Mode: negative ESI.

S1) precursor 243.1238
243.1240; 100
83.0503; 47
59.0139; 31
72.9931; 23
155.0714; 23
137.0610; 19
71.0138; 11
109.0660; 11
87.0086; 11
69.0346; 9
Composition C12H19O5-; not identified further. (p = 1.00). Energy setting: 27.5.
Assigned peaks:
- 243.1240 = C12H19O5- precursor
- 155.0714 = C8H11O3- (C4H8O2 lost)
- 137.0610 = C8H9O2-
- 109.0660 = C7H9O-
- 87.0086 = C3H3O3-
- 83.0503 = C5H7O-
- 72.9931 = C2HO3-
- 71.0138 = C3H3O2-
- 69.0346 = C4H5O-
- 59.0139 = C2H3O2-

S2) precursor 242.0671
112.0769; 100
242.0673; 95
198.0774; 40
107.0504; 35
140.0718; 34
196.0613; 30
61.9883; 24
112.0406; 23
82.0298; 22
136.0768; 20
Composition C10H12NO6-; not identified further. (p = 1.00). Energy setting: 27.5.
Assigned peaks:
- 242.0673 = C10H12NO6- precursor
- 198.0774 = C9H12NO4- (CO2 lost)
- 196.0613 = C9H10NO4- (CH2O2 lost)
- 140.0718 = C7H10NO2-
- 136.0768 = C8H10NO-
- 112.0769 = C6H10NO-
- 112.0406 = C5H6NO2-
- 107.0504 = C7H7O-
- 82.0298 = C4H4NO-

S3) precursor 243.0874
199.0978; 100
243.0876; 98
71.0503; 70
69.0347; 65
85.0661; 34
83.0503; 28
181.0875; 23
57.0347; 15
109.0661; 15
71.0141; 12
Composition C11H15O6-; not identified further. (p = 1.00). Energy setting: 27.5.
Assigned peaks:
- 243.0876 = C11H15O6- precursor
- 199.0978 = C10H15O4- (CO2 lost)
- 181.0875 = C10H13O3- (CH2O3 lost)
- 109.0661 = C7H9O-
- 85.0661 = C5H9O-
- 83.0503 = C5H7O-
- 71.0503 = C4H7O-
- 71.0141 = C3H3O2-
- 69.0347 = C4H5O-
- 57.0347 = C3H5O-

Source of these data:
Species named by the depositors: Illicium henryi
Acquired on: Q Exactive
Project: Reference metabolome of Illicium henryi, several tissues, redundant spectra removed
